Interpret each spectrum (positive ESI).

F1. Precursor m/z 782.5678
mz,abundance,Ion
184.073,1000,C5H15NO4P+
782.568,704,C44H81NO8P+ (precursor)
Result: Likely formula C44H80NO8P ([M+H]+, ion C44H81NO8P+). It comes off at 8.6 min.

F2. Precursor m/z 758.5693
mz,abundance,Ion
184.073,1000,C5H15NO4P+
758.568,535,C42H81NO8P+ (precursor)
Result: Likely formula C42H80NO8P ([M+H]+, ion C42H81NO8P+). It comes off at 9.0 min.

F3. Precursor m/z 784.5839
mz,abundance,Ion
184.073,1000,C5H15NO4P+
784.584,236,C44H83NO8P+ (precursor)
Result: Likely formula C44H82NO8P ([M+H]+, ion C44H83NO8P+). It comes off at 9.0 min.

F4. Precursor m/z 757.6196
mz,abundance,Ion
184.073,1000,C5H15NO4P+
757.620,199,C43H86N2O6P+ (precursor)
Result: Lipid SM 38:2;O2 (C43H85N2O6P, [M+H]+); chains and positions are not fixed. It comes off at 9.1 min.

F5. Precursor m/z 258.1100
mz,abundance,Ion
58.065,43,
60.080,34,C3H10N+
86.096,307,C5H12N+
104.107,1000,C5H14NO+
125.002,143,
184.072,128,C5H15NO4P+ (C3H6O2 lost)
Result: Level 2: Glycero-3-phosphocholine | C8H21NO6P | [M]+ | C[N+](C)(C)CCOP(=O)(O)OCC(O)CO. It comes off at 12.7 min.

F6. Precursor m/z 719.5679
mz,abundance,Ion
184.074,1000,C5H15NO4P+
185.078,31,
719.569,438,C39H80N2O7P+ (precursor)
Result: Likely formula C39H79N2O7P ([M+H]+, ion C39H80N2O7P+). It comes off at 12.7 min.

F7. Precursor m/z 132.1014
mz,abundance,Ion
58.065,977,C3H8N+ (C3H6O2 lost)
59.073,1000,
70.065,168,C4H8N+ (C2H6O2 lost)
88.076,90,C4H10NO+ (C2H4O lost)
105.073,80,
114.085,69,
132.102,97,C6H14NO2+ (precursor)
Result: The ion is C6H14NO2+. It comes off at 13.7 min.
Ranked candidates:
Alanine betaine, CC(C(=O)[O-])[N+](C)(C)C as [M+H]+ (11%)
(2-methoxy-2-oxoethyl)-trimethylazanium, COC(=O)C[N+](C)(C)C as [M]+ (8%)
none of these (81%)

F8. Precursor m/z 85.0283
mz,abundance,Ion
40.027,23,
41.038,26,C3H5+ (CO2 lost)
42.034,56,
42.042,65,
44.998,555,CHO2+ (C3H4 lost)
57.034,525,C3H5O+ (CO lost)
58.063,31,
85.028,1000,C4H5O2+ (precursor)
Result: The ion is C4H5O2+. This ion alone may not settle the call. It comes off at 14.1 min.

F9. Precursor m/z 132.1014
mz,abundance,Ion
45.034,73,C2H5O+ (C4H9NO lost)
46.065,88,C2H8N+ (C4H6O2 lost)
58.065,1000,C3H8N+ (C3H6O2 lost)
59.073,964,
70.063,71,
73.029,40,C3H5O2+ (C3H9N lost)
84.080,84,
86.096,95,C5H12N+ (CH2O2 lost)
132.099,141,
Result: The ion is C6H14NO2+. Class: Organonitrogen compounds. It comes off at 14.3 min.
Ranked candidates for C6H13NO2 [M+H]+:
Beta-alanine betaine, C[N+](C)(C)CCC(=O)[O-] (42%)
none of these (58%)

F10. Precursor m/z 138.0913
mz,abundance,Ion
42.034,82,C2H4N+ (C6H8O lost)
43.017,17,C2H3O+ (C6H9N lost)
67.053,61,
77.038,63,C6H5+ (C2H7NO lost)
80.048,12,
81.058,62,
95.073,174,
95.115,7,
96.044,138,C5H6NO+ (C3H6 lost)
97.075,15,
105.068,23,
109.086,8,
120.040,5,
120.077,31,
121.090,174,
130.974,6,
136.074,47,
138.091,1000,C8H12NO+ (precursor)
Result: Likely formula C8H11NO ([M+H]+, ion C8H12NO+). It comes off at 14.4 min.

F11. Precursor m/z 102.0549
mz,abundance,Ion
42.034,721,C2H4N+ (C2H4O2 lost)
43.042,104,
43.055,154,C3H7+ (CHNO2 lost)
44.050,485,C2H6N+ (C2H2O2 lost)
45.034,93,C2H5O+ (C2H3NO lost)
46.066,827,C2H8N+ (C2O2 lost)
56.050,1000,C3H6N+ (CH2O2 lost)
57.058,187,
58.066,930,C3H8N+ (CO2 lost)
60.044,145,C2H6NO+ (C2H2O lost)
74.060,518,C3H8NO+ (CO lost)
84.045,191,C4H6NO+ (H2O lost)
84.079,65,
102.056,193,C4H8NO2+ (precursor)
Result: Likely formula C4H7NO2 ([M+H]+, ion C4H8NO2+). It comes off at 14.5 min.
Ranked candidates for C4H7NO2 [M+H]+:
3-(dimethylamino)oxiran-2-one, CN(C)C1OC1=O (10%)
1-methylaziridine-2-carboxylic acid, CN1CC1C(=O)O (7%)
none of these (83%)

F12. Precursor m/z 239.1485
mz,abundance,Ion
45.034,1000,C2H5O+
73.065,95,C4H9O+
89.060,323,C4H9O2+
95.085,70,C7H11+
148.075,78,
160.074,103,
169.016,37,
Result: Likely formula C10H22O6 ([M+H]+, ion C10H23O6+). It comes off at 14.6 min.
Ranked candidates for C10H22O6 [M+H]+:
pentaethylene glycol, OCCOCCOCCOCCOCCO (30%)
none of these (70%)

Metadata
Species: Homo sapiens
Mass spectrometer: 6545 Q-TOF LC/MS
Dose: 10 uL injection
Study: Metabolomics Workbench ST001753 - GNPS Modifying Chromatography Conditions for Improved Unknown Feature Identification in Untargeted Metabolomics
Tags: GNPS
